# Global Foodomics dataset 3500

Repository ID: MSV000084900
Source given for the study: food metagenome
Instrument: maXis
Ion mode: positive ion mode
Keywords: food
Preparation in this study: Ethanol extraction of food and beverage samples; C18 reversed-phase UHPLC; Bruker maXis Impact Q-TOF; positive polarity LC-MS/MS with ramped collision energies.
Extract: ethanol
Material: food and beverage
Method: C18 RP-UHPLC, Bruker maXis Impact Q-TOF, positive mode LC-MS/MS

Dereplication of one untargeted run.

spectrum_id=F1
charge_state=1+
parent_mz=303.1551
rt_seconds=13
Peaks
303.155|513 precursor
301.140|332
287.123|22
285.143|43 C13H21N2O5+
283.128|35
242.126|22
229.113|40
228.110|240 C10H16N2O4+•
227.102|33
216.995|21
214.127|89
213.123|1000 C10H17N2O3+
212.112|66
211.108|434 C10H15N2O3+
210.097|26
209.090|22
199.107|20
198.984|41
197.094|21
195.113|60 C10H15N2O2+
191.083|30
181.098|26
179.081|52
167.083|25
163.086|28
153.102|35
151.086|66 C8H11N2O+
149.071|25
139.087|21
138.077|28
137.071|62 C7H9N2O+
135.092|23
124.095|26
123.091|216 C7H11N2+
122.083|83
ID: C13H23N2O6+; most likely C13H22N2O6 as [M+H]+. No structure assigned. Estimated probability 0.72.
Structure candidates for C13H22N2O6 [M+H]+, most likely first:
  5% CC(c1cnc(CC(O)C(O)CO)cn1)C(O)C(O)CO
  3% Palythinol, COC1=C(NC(C)CO)CC(O)(CO)CC1=NCC(=O)O
  3% COC1=C(NCC(C)O)CC(O)(CO)CC1=NCC(=O)O
  89% other

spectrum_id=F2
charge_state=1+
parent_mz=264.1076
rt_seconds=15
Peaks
246.097|58 C10H16NO6+
228.086|265 C10H14NO5+
186.076|31
169.068|83
168.065|1000 C8H10NO3+
166.086|110 C9H12NO2+
150.055|46 C8H8NO2+
141.018|20
140.070|60 C7H10NO2+
130.086|25
128.071|26
124.074|22
123.067|132 C7H9NO+•
122.060|118 C7H8NO+
112.075|25
97.028|20
96.043|26
87.032|22
ID: C10H18NO7+; most likely C10H17NO7 as [M+H]+. No structure assigned. Estimated probability 0.94.

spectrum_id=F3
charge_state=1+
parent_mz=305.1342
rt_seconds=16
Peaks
305.134|440 precursor
303.155|239
287.123|394 C12H19N2O6+
269.114|233 C12H17N2O5+
251.103|188
233.092|286 C12H13N2O3+
227.103|876 C10H15N2O4+
221.091|179
215.080|162
213.123|433
209.092|560 C10H13N2O3+
205.096|131
203.081|128
197.091|106
192.085|126
191.081|1000 C10H11N2O2+
189.066|116
187.087|141 C11H11N2O+
179.081|216 C9H11N2O2+
177.065|109
175.087|128 C10H11N2O+
173.071|278 C10H9N2O+
165.065|135 C8H9N2O2+
163.086|516 C9H11N2O+
162.078|137 C9H10N2O+•
161.071|301 C9H9N2O+
150.077|110
149.070|582 C8H9N2O+
145.076|139 C9H9N2+
137.071|346 C7H9N2O+
135.091|125 C8H11N2+
135.056|104 C7H7N2O+
134.083|131
133.075|184 C8H9N2+
123.091|106
121.076|101 C7H9N2+
ID: [M+H]+ of C12H20N2O7. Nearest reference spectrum Deoxyfructosazine, OCC(O)C(O)Cc1cnc(C(O)C(O)C(O)CO)cn1; the fit is partial, so an isomer is as likely. Belongs to Organoheterocyclic compounds / Diazines.

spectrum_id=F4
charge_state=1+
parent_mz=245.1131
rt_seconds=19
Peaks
245.113|46 precursor
243.135|59
227.102|154 C10H15N2O4+
209.091|138 C10H13N2O3+
191.083|126
181.097|62 C9H13N2O2+
173.071|41 C10H9N2O+
167.082|193 C8H11N2O2+
165.101|58 C9H13N2O+
163.086|127 C9H11N2O+
161.073|56
155.081|48 C7H11N2O2+
154.073|59
153.102|141 C8H13N2O+
152.094|267 C8H12N2O+•
151.086|71 C8H11N2O+
149.072|259 C8H9N2O+
147.091|51 C9H11N2+
145.076|83 C9H9N2+
139.086|41 C7H11N2O+
137.107|94 C8H13N2+
137.070|90 C7H9N2O+
136.098|71
136.063|46
135.091|299 C8H11N2+
135.056|62
134.084|271 C8H10N2+•
133.076|71 C8H9N2+
124.096|51
123.091|1000 C7H11N2+
123.055|60 C6H7N2O+
121.076|104 C7H9N2+
120.068|100
112.052|49
109.075|49 C6H9N2+
107.060|48 C6H7N2+
ID: Tentative composition C10H17N2O5+. Estimated probability 0.75.
Structure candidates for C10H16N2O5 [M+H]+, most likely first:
  6% 1-[5-(3,3-dihydroxypropyl)pyrazin-2-yl]propane-1,2,3-triol, OCC(O)C(O)c1cnc(CCC(O)O)cn1
  4% CC(=O)c1nc(C(O)C(O)C(O)CO)c(C)[nH]1
  3% O=C1C=C(NCCO)C(O)(O)C=C1NCCO
  87% other

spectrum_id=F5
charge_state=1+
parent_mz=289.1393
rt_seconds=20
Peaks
289.139|749 precursor
287.124|457
271.129|506 C12H19N2O5+
269.113|180
253.118|246 C12H17N2O4+
235.108|367 C12H15N2O3+
223.108|140 C11H15N2O3+
217.097|812 C12H13N2O2+
211.108|268 C10H15N2O3+
209.091|342 C10H13N2O3+
205.097|333 C11H13N2O2+
199.106|126
193.098|273 C10H13N2O2+
191.081|526 C10H11N2O2+
189.102|638 C11H13N2O+
183.111|176
181.097|280 C9H13N2O2+
179.080|125
177.101|166 C10H13N2O+
175.086|1000 C10H11N2O+
173.070|221 C10H9N2O+
163.087|596 C9H11N2O+
161.107|279 C10H13N2+
161.072|340 C9H9N2O+
159.092|248 C10H11N2+
151.087|133 C8H11N2O+
149.071|433 C8H9N2O+
147.091|450
145.076|344 C9H9N2+
137.071|197 C7H9N2O+
135.091|183 C8H11N2+
134.083|218 C8H10N2+•
133.076|423 C8H9N2+
132.068|132 C8H8N2+•
121.076|322 C7H9N2+
111.091|287 C6H11N2+
ID: C12H21N2O6+; most likely C12H20N2O6 as [M+H]+. No structure assigned. Class: Diazines. Estimated probability 0.98.
Structure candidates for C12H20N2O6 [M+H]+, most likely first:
  9% 4-[6-(2,3,4-trihydroxybutyl)pyrazin-2-yl]butane-1,2,3-triol, OCC(O)C(O)Cc1cncc(CC(O)C(O)CO)n1
  6% 4-[5-(2,3,4-trihydroxybutyl)pyrazin-2-yl]butane-1,2,3-triol, OCC(O)C(O)Cc1cnc(CC(O)C(O)CO)cn1 (in silico)
  85% other

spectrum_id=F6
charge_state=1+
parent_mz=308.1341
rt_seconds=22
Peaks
308.133|47 precursor
290.123|133 C12H20NO7+
273.116|57
272.113|465 C12H18NO6+
262.128|230 C11H20NO6+
245.121|106
244.118|1000 C11H18NO5+
234.061|36
227.111|41
226.107|338 C11H16NO4+
216.123|70 C10H18NO4+
211.117|31
210.112|419 C11H16NO3+
208.097|110 C11H14NO3+
188.054|86 C7H10NO5+
184.098|45 C9H14NO3+
182.117|48 C10H16NO2+
180.102|33
175.047|30
170.044|47
165.111|51
164.107|501 C10H14NO+
156.102|41 C8H14NO2+
152.034|190 C7H6NO3+
141.018|47 C6H5O4+
135.080|102 C9H11O+
132.101|30
128.106|230 C7H14NO+
124.040|31
122.060|53 C7H8NO+
108.044|57 C6H6NO+
98.097|34
97.028|77 C5H5O2+
96.043|60 C5H6NO+
86.097|79 C5H12N+
81.034|49 C5H5O+
ID: C12H22NO8+; most likely C12H21NO8 as [M+H]+. No structure assigned. Estimated probability 0.98.
Structure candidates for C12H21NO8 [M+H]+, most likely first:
  17% CC(C)CC(NC(=O)C1OC(O)C(O)C(O)C1O)C(=O)O (in silico)
  4% CC(C)CC(NC(=O)C(O)C(O)C(O)C(O)C=O)C(=O)O (in silico)
  79% other

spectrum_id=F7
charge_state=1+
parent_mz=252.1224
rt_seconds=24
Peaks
252.126|21 precursor
235.107|22
207.146|23
207.113|24
206.117|161 C12H16NO2+
195.112|97
189.110|26
188.107|62 C12H14NO+
178.132|34
178.048|22
165.056|51
149.106|30
148.051|26
147.044|94 C9H7O2+
146.057|22
139.123|26
138.115|21
138.055|24
137.107|28
136.074|99
135.067|1000 C8H9NO+•
134.060|86 C8H8NO+
124.100|100
123.091|37
123.043|254 C7H7O2+
121.067|31
120.078|42
119.049|151 C8H7O+
118.063|21
111.046|38
110.071|160
107.048|50
105.044|25
103.055|36
95.050|88
91.052|25
ID: C13H18NO4+; most likely C13H17NO4 as [M+H]+. No structure assigned. Class: Carboxylic acids and derivatives. Estimated probability 0.95.
Structure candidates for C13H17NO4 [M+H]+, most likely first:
  15% CC(=O)C(C)NC(Cc1ccc(O)cc1)C(=O)O (in silico)
  3% O=C(O)C(Cc1ccc(O)cc1)NCC=CCO (in silico)
  82% other

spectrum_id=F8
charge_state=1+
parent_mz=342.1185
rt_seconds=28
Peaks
342.120|84 precursor
324.107|196 C15H18NO7+
307.102|99
306.097|832 C15H16NO6+
296.113|214 C14H18NO6+
288.087|76 C15H14NO5+
279.105|130
278.102|1000 C14H16NO5+
260.091|175 C14H14NO4+
250.108|89 C13H16NO4+
245.102|60
244.097|491 C14H14NO3+
242.082|184 C14H12NO3+
232.097|68 C13H14NO3+
216.099|58
208.097|60 C11H14NO3+
198.091|641 C13H12NO+
197.084|62
171.081|345 C12H11O+
166.085|81
162.091|304 C10H12NO+
156.082|77
153.070|69 C12H9+
149.061|84
144.081|374 C10H10N+
143.085|119 C11H11+
134.095|64
132.080|235 C9H10N+
131.069|64
131.050|176 C9H7O+
130.065|519 C9H8N+
120.080|661 C8H10N+
107.049|100 C7H7O+
105.069|92 C8H9+
103.054|103 C8H7+
91.054|252 C7H7+
ID: C15H20NO8+; most likely C15H19NO8 as [M+H]+. No structure assigned. Class: Carboxylic acids and derivatives. Estimated probability 0.99.
Structure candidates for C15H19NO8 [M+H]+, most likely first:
  13% O=C(O)C(Cc1ccccc1)NCC(=O)C(O)C(O)C(O)C(=O)O
  11% O=C(O)C(Cc1ccccc1)NC(=O)C1OC(O)C(O)C(O)C1O (in silico)
  76% other

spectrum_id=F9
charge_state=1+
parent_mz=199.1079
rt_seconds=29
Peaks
199.110|68 precursor
181.097|116 C9H13N2O2+
164.090|39
163.086|603 C9H11N2O+
156.138|766
151.087|124 C8H11N2O+
145.074|158
138.128|266
138.077|137
137.071|193 C7H9N2O+
136.102|71
135.092|1000 C8H11N2+
134.080|84
133.076|582 C8H9N2+
132.066|41 C5H10NO3+
128.144|38
125.069|285
122.081|104
121.076|796 C7H9N2+
120.070|45
119.063|37
111.057|66
110.085|57
110.065|37
109.076|566 C6H9N2+
108.069|315 C6H8N2+•
108.050|54
107.060|105 C6H7N2+
105.046|42
100.075|45 C5H10NO+
96.072|31
95.059|35
84.081|53 C5H10N+
70.067|51
ID: C9H15N2O3+; most likely C9H14N2O3 as [M+H]+. No structure assigned. Class: Diazines. Estimated probability 0.97.
Structure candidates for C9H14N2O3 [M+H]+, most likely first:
  36% 2-Methyl-3-(2',3',4'-trihydroxybutyl)pyrazine, Cc1nccnc1CC(O)C(O)CO
  17% 4-(6-methylpyrazin-2-yl)butane-1,2,3-triol, Cc1cncc(CC(O)C(O)CO)n1
  47% other

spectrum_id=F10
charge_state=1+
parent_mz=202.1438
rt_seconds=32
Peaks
157.142|76
156.138|1000 C9H18NO+
138.127|120 C9H16N+
128.142|30
114.091|113 C6H12NO+
100.075|133 C5H10NO+
98.096|23
96.080|52 C6H10N+
87.068|40
86.096|62 C5H12N+
85.089|47
82.066|30
72.082|20
70.066|114 C4H8N+
ID: C10H20NO3+; most likely C10H19NO3 as [M+H]+. No structure assigned. Class: Carboxylic acids and derivatives. Estimated probability 0.98.
Structure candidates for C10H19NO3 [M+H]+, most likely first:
  8% CC(=O)C(C)NC(CC(C)C)C(=O)O (in silico)
  7% CCC(C)C(NC(C)C(C)=O)C(=O)O (in silico)
  85% other

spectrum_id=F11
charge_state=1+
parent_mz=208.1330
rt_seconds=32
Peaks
122.068|38
121.064|1000 C8H9O+
105.045|126
103.055|295 C8H7+
95.049|31
93.070|117 C7H9+
91.054|115 C7H7+
77.038|37
ID: Composition C12H18NO2+; not identified further. Estimated probability 1.00.

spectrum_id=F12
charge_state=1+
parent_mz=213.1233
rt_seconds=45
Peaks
213.125|257 precursor
195.115|144
178.106|33
177.102|377 C10H13N2O+
165.103|53 C9H13N2O+
159.091|94 C10H11N2+
151.086|205 C8H11N2O+
150.107|49
149.107|836 C9H13N2+
149.077|50
148.097|46
147.093|446
145.074|36
139.088|65
136.097|76
135.092|745 C8H11N2+
134.083|55
125.071|91 C6H9N2O+
124.096|91
123.092|1000 C7H11N2+
122.082|426
121.075|119 C7H9N2+
109.076|73 C6H9N2+
108.073|49
106.066|36
95.061|37
95.048|44 C6H7O+
82.068|39
80.050|60 C5H6N+
ID: C10H17N2O3+; most likely C10H16N2O3 as [M+H]+. No structure assigned. Class: Diazines. Estimated probability 0.99.
Structure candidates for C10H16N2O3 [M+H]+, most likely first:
  13% 4-(5,6-dimethylpyrazin-2-yl)butane-1,2,3-triol, Cc1ncc(CC(O)C(O)CO)nc1C
  6% Cc1cnc(C)c(CC(O)C(O)CO)n1 (in silico)
  3% Cc1cnc(CC(O)C(O)CO)c(C)n1 (in silico)
  78% other

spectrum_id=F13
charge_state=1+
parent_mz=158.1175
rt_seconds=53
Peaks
158.118|223 precursor
140.107|233 C8H14NO+
125.082|30
124.076|27
123.102|21
123.082|24
122.096|171 C8H12N+
112.112|32
112.077|31
110.061|31
107.075|53
106.063|49
105.042|25
100.076|68 C5H10NO+
99.099|70
98.097|1000 C6H12N+
98.060|58 C5H8NO+
97.089|99
97.067|21
96.081|165 C6H10N+
93.021|63
88.077|76 C4H10NO+
87.068|754
87.038|22
86.060|507 C4H8NO+
84.017|29
83.072|35
82.065|410 C5H8N+
81.071|128 C6H9+
79.055|66 C6H7+
72.081|33
72.043|49
71.049|44 C4H7O+
70.066|309 C4H8N+
58.067|25
56.965|22
ID: C8H16NO2+; most likely C8H15NO2 as [M+H]+. No structure assigned. Estimated probability 0.73.

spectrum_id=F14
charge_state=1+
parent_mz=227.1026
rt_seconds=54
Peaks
227.103|148 precursor
209.093|22
191.081|20
182.100|23
181.097|316 C9H13N2O2+
165.102|55 C9H13N2O+
163.086|243 C9H11N2O+
153.102|24
152.094|57
151.086|281 C8H11N2O+
147.091|149 C9H11N2+
146.083|61
145.076|46 C9H9N2+
139.085|35
136.095|53
135.091|618 C8H11N2+
132.068|23
125.070|28
124.095|60
123.091|1000 C7H11N2+
122.084|331 C7H10N2+•
121.076|60 C7H9N2+
110.083|24
107.059|23
ID: C10H15N2O4+; most likely C10H14N2O4 as [M+H]+. No structure assigned. Estimated probability 1.00.

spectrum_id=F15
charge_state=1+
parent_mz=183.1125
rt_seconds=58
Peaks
183.111|129 precursor
165.102|265 C9H13N2O+
147.091|95
139.087|111 C7H11N2O+
137.107|102 C8H13N2+
136.100|219 C8H12N2+•
135.092|295 C8H11N2+
132.070|40
125.069|34
124.097|68
123.091|1000 C7H11N2+
122.084|433 C7H10N2+•
121.075|220
113.961|37
110.081|71
109.080|32
108.067|37
107.062|56
94.064|51 C6H8N+
93.022|29
80.049|115 C5H6N+
ID: C9H15N2O2+; most likely C9H14N2O2 as [M+H]+. No structure assigned. Class: Diazines. Estimated probability 0.91.
Structure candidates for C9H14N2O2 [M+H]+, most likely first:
  6% Cc1cnc(C)c(CC(O)CO)n1 (in silico)
  4% Cc1cnc(CC(O)CO)c(C)n1 (in silico)
  4% 3-(5,6-dimethylpyrazin-2-yl)propane-1,2-diol, Cc1ncc(CC(O)CO)nc1C (in silico)
  86% other

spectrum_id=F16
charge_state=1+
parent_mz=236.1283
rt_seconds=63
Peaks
191.125|54
190.123|643 C12H16NO+
173.116|25
172.112|219 C12H14N+
162.130|24
157.088|64
156.082|27
145.100|23
132.082|26
131.084|46
130.065|32
120.080|239
119.073|1000 C8H9N+•
118.065|160 C8H8N+
107.049|49 C7H7O+
105.070|43 C8H9+
103.054|150 C8H7+
91.055|60 C7H7+
ID: C13H18NO3+; most likely C13H17NO3 as [M+H]+. No structure assigned. Estimated probability 0.95.
Structure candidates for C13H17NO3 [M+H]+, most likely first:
  19% CC(=O)C(C)NC(Cc1ccccc1)C(=O)O (in silico)
  81% other

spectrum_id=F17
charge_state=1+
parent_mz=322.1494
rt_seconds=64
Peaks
322.153|109
304.143|206
287.133|173
286.128|998 C13H20NO6+
248.111|398 C10H18NO6+
231.103|113
230.102|965 C10H16NO5+
225.130|55
224.127|333 C12H18NO3+
212.092|539 C10H14NO4+
202.106|78 C9H16NO4+
196.100|70
194.082|255 C10H12NO3+
188.125|56
187.059|96 C8H11O5+
175.048|50
170.048|83
168.103|63 C9H14NO2+
166.088|52
163.031|51
156.095|46
152.035|96
151.093|91
150.091|1000 C9H12NO+
148.075|86 C9H10NO+
146.116|78
141.019|61
125.067|60
124.074|61
114.093|178
112.073|48
97.029|93 C5H5O2+
96.045|53 C5H6NO+
87.035|51
84.081|77 C5H10N+
81.034|115 C5H5O+
ID: C13H24NO8+; most likely C13H23NO8 as [M+H]+. No structure assigned. Estimated probability 0.93.

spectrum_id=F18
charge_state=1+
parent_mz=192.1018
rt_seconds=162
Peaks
192.102|1000 precursor
181.072|32
174.091|36 C11H12NO+
151.095|38
150.091|556 C9H12NO+
149.083|296 C9H11NO+•
148.074|19
138.064|24
135.063|41
135.044|31 C8H7O2+
134.060|335 C8H8NO+
132.079|24
120.080|17
117.058|21
108.081|157 C7H10N+
107.072|99 C7H9N+•
106.065|66 C7H8N+
ID: Composition C11H14NO2+; not identified further. Class: Pyridines and derivatives. Estimated probability 1.00.
